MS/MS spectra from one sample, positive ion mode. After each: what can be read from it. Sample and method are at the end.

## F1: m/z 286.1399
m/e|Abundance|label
116.0707|38|
127.0866|57|C6H11N2O+
141.1023|112|C7H13N2O+
155.0816|98|C7H11N2O2+
169.0973|163|C8H13N2O2+
197.0922|45|C9H13N2O3+ (C3H7NO2 lost)
211.1078|999|C10H15N2O3+ (C2H5NO2 lost)
212.1113|57|
244.9510|34|
286.1397|61|C12H20N3O5+ precursor
Annotation: C12H20N3O5+; most likely C12H19N3O5 as [M+H]+. No structure assigned. Retention time: 64 s.

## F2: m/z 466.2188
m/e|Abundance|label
110.0713|30|
116.0707|40|
120.0809|31|
128.1071|98|C7H14NO+
129.1023|37|
136.0759|454|C8H10NO+
148.0607|75|C5H10NO4+
178.0865|999|C10H12NO2+
179.0897|56|
213.1236|81|C10H17N2O3+
245.1653|173|C15H21N2O+
261.1448|139|C11H21N2O5+
263.1762|35|
273.1601|182|C16H21N2O2+
291.1707|732|C16H23N2O3+
292.1742|72|
301.1547|46|C17H21N2O3+
303.1558|39|
319.1657|75|C17H23N2O4+
Annotation: C22H32N3O8+; most likely C22H31N3O8 as [M+H]+. No structure assigned. Likely class: Polypeptides. Retention time: 155 s.

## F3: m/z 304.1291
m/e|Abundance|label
158.1178|86|
213.1024|137|C13H13N2O+ (C2H5NO3 lost)
231.1131|999|C13H15N2O2+ (C2H3NO2 lost)
232.1166|74|
245.1288|39|
258.1240|31|
262.1272|87|
269.0922|37|
287.1028|105|C15H15N2O4+ (NH3 lost)
304.1296|94|C15H18N3O4+ precursor
Annotation: C15H18N3O4+; most likely C15H17N3O4 as [M+H]+. No structure assigned. Retention time: 86 s.

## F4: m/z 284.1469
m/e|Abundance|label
116.0707|15|
120.0809|14|
124.0759|20|C7H10NO+
130.0652|448|C9H8N+
131.0685|24|
132.0808|50|C9H10N+
133.0856|15|
136.0619|273|
137.0653|17|
142.0476|50|C4H9NNaO3+
152.1435|15|
153.0660|37|
182.1542|61|C11H20NO+
183.0993|76|C8H16NaO3+
228.1597|229|
229.1634|33|
239.1495|15|
284.1475|999|C12H23NNaO5+ precursor
Annotation: C12H23NNaO5+; most likely C12H23NO5 as [M+Na]+. No structure assigned. Another ion of the same compound would help confirm this. Retention time: 168 s.

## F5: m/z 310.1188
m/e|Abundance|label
110.0715|23|C5H8N3+
113.0709|6|
116.0710|12|C5H10NO2+
120.0809|23|C8H10N+
123.0807|9|C8H11O+
129.1026|13|
130.0651|7|C9H8N+
136.0760|44|C8H10NO+
142.0510|6|C6H8NO3+
165.0549|12|C9H9O3+
165.1387|7|
166.0866|13|C9H12NO2+
169.0760|5|
175.1197|13|
181.0763|149|C12H9N2+
182.0810|17|
197.1287|12|
211.1447|8|
235.1353|6|
246.0780|6|
247.1307|9|
248.0904|7|
253.1668|10|
263.1025|6|
264.1139|16|C16H14N3O+ (CH2O2 lost)
265.1187|12|
288.2035|7|
310.1193|999|C17H16N3O3+ precursor
Annotation: Tentative composition C17H16N3O3+. Retention time: 147 s.

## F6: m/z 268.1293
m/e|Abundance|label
109.0762|31|C6H9N2+
110.0714|43|C5H8N3+
113.9639|27|
114.0551|26|C5H8NO2+
116.0707|494|C5H10NO2+
120.0809|18|
123.0805|23|C8H11O+
125.0711|153|C6H9N2O+
131.0816|19|
144.0657|98|C6H10NO3+
156.0771|46|C6H10N3O2+
159.0766|19|
161.1076|114|C10H13N2+
177.1025|53|C10H13N2O+ (C2H5NO3 lost)
194.1290|42|C10H16N3O+ (C2H2O3 lost)
222.1239|61|C11H16N3O2+ (CH2O2 lost)
223.1081|102|C11H15N2O3+ (CH3NO lost)
240.1346|498|C11H18N3O3+ (CO lost)
241.1385|27|
250.1189|35|C12H16N3O3+ (H2O lost)
268.1295|999|C12H18N3O4+ precursor
Annotation: C12H18N3O4+; most likely C12H17N3O4 as [M+H]+. No structure assigned. Likely class: Carboxylic acids and derivatives. Retention time: 98 s.

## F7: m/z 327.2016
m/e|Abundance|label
112.0757|32|
116.0708|62|
133.0860|999|C6H13O3+
136.0758|50|
177.1124|178|C8H17O4+
183.1494|126|
197.0921|50|
211.1442|74|
213.1236|59|
229.1549|99|
283.1753|43|C12H27O7+ (C2H4O lost)
327.2018|57|C14H31O8+ precursor
Annotation: heptaethylene glycol, OCCOCCOCCOCCOCCOCCOCCO or a close isomer (C14H30O8, [M+H]+). Likely class: Organooxygen compounds. Retention time: 119 s.
Possible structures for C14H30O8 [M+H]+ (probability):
  heptaethylene glycol, OCCOCCOCCOCCOCCOCCOCCO: 42%
  not listed: 58%

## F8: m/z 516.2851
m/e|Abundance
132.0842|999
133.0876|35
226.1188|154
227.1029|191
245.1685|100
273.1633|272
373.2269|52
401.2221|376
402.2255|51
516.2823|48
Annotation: No annotation. Retention time: 134 s.

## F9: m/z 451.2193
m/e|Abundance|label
116.0707|31|
120.0809|999|C8H10N+
121.0842|46|
127.0504|30|
129.1023|48|C6H13N2O+
132.1020|187|C6H14NO2+
143.1180|96|C7H15N2O+
145.0610|36|
173.0560|74|C6H9N2O4+
189.1235|123|C8H17N2O3+
213.1235|64|C10H17N2O3+
217.0974|72|C12H13N2O2+
240.1346|171|C11H18N3O3+
245.0921|38|
258.1455|54|C11H20N3O4+
263.1029|192|C13H15N2O4+
268.1292|45|C12H18N3O4+
286.1400|138|C12H20N3O5+
304.1506|297|C12H22N3O6+
305.1543|32|
320.1243|105|C15H18N3O5+
338.1349|47|C15H20N3O6+
369.1927|48|C20H25N4O3+ (CH6O4 lost)
387.2030|109|C20H27N4O4+ (CH2O2 + H2O lost)
405.2135|47|C20H29N4O5+ (CH2O2 lost)
451.2190|65|C21H31N4O7+ precursor
Annotation: C21H31N4O7+; most likely C21H30N4O7 as [M+H]+. No structure assigned. Likely class: Polypeptides. Retention time: 158 s.

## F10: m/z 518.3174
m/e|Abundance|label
102.0551|77|
103.0391|999|C4H7O3+
110.0715|82|
116.0707|152|
119.0702|47|C5H11O3+
120.0809|93|
129.1026|240|
131.0704|102|C6H11O3+
133.0860|733|C6H13O3+
147.0655|142|C6H11O4+
156.0773|68|
159.0918|70|
163.0965|77|C7H15O4+
166.0866|45|C9H12NO2+
173.1284|43|
175.0968|115|C8H15O4+
177.1124|351|C8H17O4+
191.0915|45|C8H15O5+
207.1227|82|C9H19O5+
213.1236|81|
215.1393|50|
229.1548|49|
231.0993|57|
245.1290|238|
251.1495|51|C11H23O6+
426.1897|46|
473.2592|79|C20H41O12+ (C2H7N lost)
518.3101|61|
Annotation: C22H48NO12+; most likely C22H44O12 as [M+NH4]+. No structure assigned. Retention time: 160 s.
Possible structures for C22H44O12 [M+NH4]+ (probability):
  CCOC(=O)COCCOCCOCCOCCOCCOCCOCCOCCOCCO (in silico): 12%
  not listed: 88%

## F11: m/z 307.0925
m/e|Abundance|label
120.0810|101|C8H10N+
130.0653|331|C9H8N+
132.0808|112|C9H10N+
157.0762|345|C10H9N2+
158.0602|371|C10H8NO+
159.0919|132|C10H11N2+
175.0868|921|C10H11N2O+
185.0711|463|C11H9N2O+
186.0551|914|C11H8NO2+
187.0867|197|C11H11N2O+
199.9465|151|
203.0816|698|C11H11N2O2+
208.0971|305|C11H14NO3+ (C3HNO3 lost)
213.0661|149|C12H9N2O2+ (C2H6O4 lost)
215.0819|156|C12H11N2O2+ (C2H4O4 lost)
217.0974|263|C12H13N2O2+ (C2H2O4 lost)
221.0924|540|C11H13N2O3+ (C3H2O3 lost)
231.0767|999|C12H11N2O3+ (C2H4O3 lost)
233.0925|148|C12H13N2O3+ (C2H2O3 lost)
243.0767|334|C13H11N2O3+ (CH2O2 + H2O lost)
243.9363|168|
244.0608|282|C13H10NO4+ (CH5NO2 lost)
245.0923|130|C13H13N2O3+ (CH2O3 lost)
249.0873|624|C12H13N2O4+ (C2H2O2 lost)
261.0872|602|C13H13N2O4+ (CH2O2 lost)
271.0717|310|C14H11N2O4+ (2 H2O lost)
289.0822|181|C14H13N2O5+ (H2O lost)
307.0926|97|C14H15N2O6+ precursor
Annotation: C14H15N2O6+; most likely C14H14N2O6 as [M+H]+. No structure assigned. Retention time: 95 s.

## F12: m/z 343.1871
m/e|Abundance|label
112.0506|39|C4H6N3O+
116.0708|19|C5H10NO2+
127.0867|45|C6H11N2O+
130.0652|34|C9H8N+
133.0609|22|
134.0449|21|
141.1023|29|C7H13N2O+
153.0659|26|C7H9N2O2+
155.0816|95|C7H11N2O2+
167.1546|52|C10H19N2+
169.0971|20|C8H13N2O2+
183.1493|18|C10H19N2O+
195.0877|15|C8H11N4O2+
195.1493|51|C11H19N2O+
197.1034|16|C8H13N4O2+
211.1080|237|
212.1031|60|
213.0874|18|
223.1443|47|C12H19N2O2+
227.1027|16|
247.1291|27|
275.0150|110|
283.1555|72|C16H19N4O+ (CH4N2O lost)
284.1396|368|C16H18N3O2+ (CH5N3 lost)
285.1436|28|
303.0100|27|
326.1613|171|C17H20N5O2+ (NH3 lost)
343.1880|999|C17H23N6O2+ precursor
Annotation: C17H23N6O2+; most likely C17H22N6O2 as [M+H]+. No structure assigned. Retention time: 66 s.

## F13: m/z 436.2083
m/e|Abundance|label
110.0713|147|C5H8N3+
112.1122|208|C7H14N+
116.0708|223|C5H10NO2+
120.0810|258|C8H10N+
128.0706|155|C6H10NO2+
129.1023|372|C6H13N2O+
136.0757|188|C8H10NO+
146.0601|149|C9H8NO+
156.1022|275|C8H14NO2+
167.1544|423|C10H19N2+
182.0813|256|C9H12NO3+
183.1494|397|C10H19N2O+
195.1493|411|C11H19N2O+
199.1446|181|C10H19N2O2+
208.0968|162|C11H14NO3+
209.1287|150|C11H17N2O2+
211.1444|304|C11H19N2O2+
213.1233|236|C10H17N2O3+
223.1443|872|C12H19N2O2+
224.1478|136|
225.1235|779|C11H17N2O3+
226.1053|153|
227.1393|999|C11H19N2O3+
231.1129|239|C13H15N2O2+
232.1167|142|
244.1292|155|C10H18N3O4+
255.1342|149|C12H19N2O4+
322.1871|150|
Annotation: C21H30N3O7+; most likely C21H29N3O7 as [M+H]+. No structure assigned. Retention time: 149 s.

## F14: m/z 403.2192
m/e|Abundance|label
110.0714|59|C5H8N3+
116.0709|74|C5H10NO2+
118.0864|255|C5H12NO2+
129.1024|295|C6H13N2O+
130.0864|93|C6H12NO2+
132.1019|54|C6H14NO2+
136.0618|62|
141.1021|63|C7H13N2O+
145.0609|54|C5H9N2O3+
147.1130|120|C6H15N2O2+
173.0558|242|C6H9N2O4+
175.1080|205|C7H15N2O3+
183.1128|57|C9H15N2O2+
183.1491|53|C10H19N2O+
211.1083|81|C10H15N2O3+
226.1190|342|C10H16N3O3+
229.1187|243|C10H17N2O4+
244.1296|99|C10H18N3O4+
254.1137|103|C11H16N3O4+
272.1245|410|C11H18N3O5+
286.1400|189|C12H20N3O5+
290.1349|999|C11H20N3O6+
304.1510|127|C12H22N3O6+ (C5H9NO lost)
334.0567|115|
339.2031|152|C16H27N4O4+ (CH2O2 + H2O lost)
357.2128|56|C16H29N4O5+ (CH2O2 lost)
385.2092|76|C17H29N4O6+ (H2O lost)
403.2189|522|C17H31N4O7+ precursor
Annotation: C17H31N4O7+; most likely C17H30N4O7 as [M+H]+. No structure assigned. Likely class: Polypeptides. Retention time: 97 s.

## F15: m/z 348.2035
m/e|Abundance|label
110.0716|16|C5H8N3+
112.0870|14|C5H10N3+
116.0708|19|C5H10NO2+
120.0810|19|C8H10N+
129.1024|19|C6H13N2O+
136.0620|89|C5H6N5+
136.0759|34|C8H10NO+
140.0820|15|C6H10N3O+
141.1024|76|C7H13N2O+
157.1451|46|C7H17N4+
166.0978|14|C8H12N3O+
175.1191|19|C6H15N4O2+
183.1243|96|C8H15N4O+
192.1017|27|C11H14NO2+
201.1348|62|C8H17N4O2+
217.0822|18|
259.1444|15|C15H19N2O2+ (C2H7N3O lost)
261.1236|93|C14H17N2O3+ (C3H9N3 lost)
283.1148|36|
284.1165|30|
288.1349|16|C15H18N3O3+ (C2H8N2 lost)
288.1715|20|C16H22N3O2+ (CH4N2O lost)
289.1550|265|C16H21N2O3+ (CH5N3 lost)
290.1587|23|
305.1616|20|C15H21N4O3+ (C2H5N lost)
331.1768|178|C17H23N4O3+ (NH3 lost)
332.1806|21|
348.2038|999|C17H26N5O3+ precursor
Annotation: Ion C17H26N5O3+; neutral C17H25N5O3, RDBE 8; structure open. Retention time: 90 s.

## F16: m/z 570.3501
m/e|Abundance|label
185.1650|106|C10H21N2O+
211.1445|37|
213.1600|292|C11H21N2O2+
245.1135|999|C10H17N2O5+
246.1173|63|
358.1977|125|C16H28N3O6+
Annotation: C27H48N5O8+; most likely C27H47N5O8 as [M+H]+. No structure assigned. Likely class: Polypeptides. Retention time: 168 s.

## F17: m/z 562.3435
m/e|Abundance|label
102.0552|69|
103.0391|999|C4H7O3+
103.0756|57|C5H11O2+
116.0707|88|
120.0809|132|
129.1022|233|
130.0651|86|
131.0704|135|C6H11O3+
133.0860|751|C6H13O3+
136.0756|120|
147.0652|248|C6H11O4+
159.0920|102|
175.0968|137|C8H15O4+
177.1122|176|C8H17O4+
182.0815|141|C9H12NO3+
195.1131|59|
201.1236|88|
223.1082|57|
229.1186|86|
229.1552|207|
235.1176|66|C10H19O6+
245.1288|126|
261.1569|62|
269.1137|171|
275.1395|65|
316.1295|100|
517.2856|93|C22H45O13+ (C2H7N lost)
518.3091|105|
Annotation: C24H52NO13+; most likely C24H48O13 as [M+NH4]+. No structure assigned. Retention time: 169 s.

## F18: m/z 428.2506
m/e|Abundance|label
116.0707|33|
127.0867|52|C6H11N2O+
129.1023|141|C6H13N2O+
130.0863|41|C6H12NO2+
136.0621|50|C5H6N5+
155.0816|125|C7H11N2O2+
157.0973|39|
169.1337|702|C9H17N2O+
170.1371|33|
175.1077|66|C7H15N2O3+
197.1286|484|C10H17N2O2+
226.1554|105|C11H20N3O2+
254.1503|478|C12H20N3O3+
255.1540|51|
272.1607|999|C12H22N3O4+
273.1644|73|
325.2238|430|C16H29N4O3+
326.2267|44|
329.1823|301|C14H25N4O5+ (C5H9NO lost)
343.1668|55|
353.2187|130|C17H29N4O4+ (C2H5NO2 lost)
428.2506|62|C19H34N5O6+ precursor
Annotation: C19H34N5O6+; most likely C19H33N5O6 as [M+H]+. No structure assigned. Likely class: Polypeptides. Retention time: 86 s.
Possible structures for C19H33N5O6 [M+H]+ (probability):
  CC(C)C(N)C(=O)NCC(=O)N1CCCC1C(=O)NC(C(=O)NCC(=O)O)C(C)C (in silico): 16%
  CC(C)C(N)C(=O)N1CCCC1C(=O)NCC(=O)NC(C(=O)NCC(=O)O)C(C)C: 5%
  not listed: 79%

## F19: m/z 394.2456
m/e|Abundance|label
110.0714|46|C5H8N3+
207.0880|51|C9H11N4O2+
234.1241|413|C12H16N3O2+
235.1557|999|C12H19N4O+
236.1595|76|
263.1507|378|C13H19N4O2+
264.1548|30|
269.1612|51|C12H21N4O3+
281.1139|31|
281.1613|520|C13H21N4O3+
282.1650|43|
347.2084|55|C18H27N4O3+ (CH5NO lost)
394.2455|238|C19H32N5O4+ precursor
Annotation: Ion C19H32N5O4+; neutral C19H31N5O4, RDBE 7; structure open. Retention time: 146 s.

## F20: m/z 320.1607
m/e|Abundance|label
116.0706|42|C5H10NO2+
120.0809|74|C8H10N+
128.0707|216|C6H10NO2+
130.0652|114|C9H8N+
147.0918|107|C9H11N2+
148.0758|61|C9H10NO+
173.0923|198|C7H13N2O3+
174.0551|105|C10H8NO2+
191.0816|274|C10H11N2O2+
201.1387|110|C13H17N2+
211.0868|165|C13H11N2O+
212.0904|57|
215.1392|81|C10H19N2O3+
217.1339|43|C13H17N2O+
230.1178|363|C14H16NO2+ (C2H6N2O2 lost)
242.1178|100|C15H16NO2+ (CH6N2O2 lost)
247.1444|944|C14H19N2O2+ (C2H3NO2 lost)
248.1482|94|
255.9667|76|
257.1288|169|C15H17N2O2+ (CH5NO2 lost)
258.1367|51|
259.1443|57|C15H19N2O2+ (CH3NO2 lost)
286.1077|167|
301.1186|108|
302.1220|66|
303.1342|999|C16H19N2O4+ (NH3 lost)
304.1377|103|
320.1596|499|C16H22N3O4+ precursor
Annotation: C16H22N3O4+; most likely C16H21N3O4 as [M+H]+. No structure assigned. Retention time: 89 s.

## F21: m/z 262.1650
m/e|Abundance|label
102.0550|999|C4H8NO2+
120.0656|744|C4H10NO3+
125.0961|152|C8H13O+
226.1439|172|C12H20NO3+ (2 H2O lost)
244.1545|141|C12H22NO4+ (H2O lost)
Annotation: C12H24NO5+; most likely C12H23NO5 as [M+H]+. No structure assigned. Retention time: 168 s.

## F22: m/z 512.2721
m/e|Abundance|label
127.0867|276|C6H11N2O+
129.1023|69|C6H13N2O+
132.0657|96|C5H10NO3+
142.0500|30|
155.0817|555|C7H11N2O2+
171.0766|136|C7H11N2O3+
183.1494|35|
199.1443|130|C10H19N2O2+
227.1393|179|C11H19N2O3+
229.1186|999|C10H17N2O4+
230.1221|50|
268.1294|154|C12H18N3O4+
286.1401|402|C12H20N3O5+
287.1433|41|
353.2188|117|C17H29N4O4+
381.2137|76|C18H29N4O5+
399.1879|708|C17H27N4O7+
400.1913|73|
409.1725|114|C18H25N4O7+
409.2089|51|C19H29N4O6+
512.2720|740|C23H38N5O8+ precursor
Annotation: C23H38N5O8+; most likely C23H37N5O8 as [M+H]+. No structure assigned. Retention time: 91 s.

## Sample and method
Source: Collimonas sp. OK412
Mass spectrometer: Q Exactive
Method: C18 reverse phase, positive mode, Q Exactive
Medium: R2A
Extract: methanol-water (1:1)
Material: culture supernatant
Strain: Collimonas sp. OK412
Study: Populus trees 153 microbial isolates
Keywords: Populus tree, Plant-microbiome
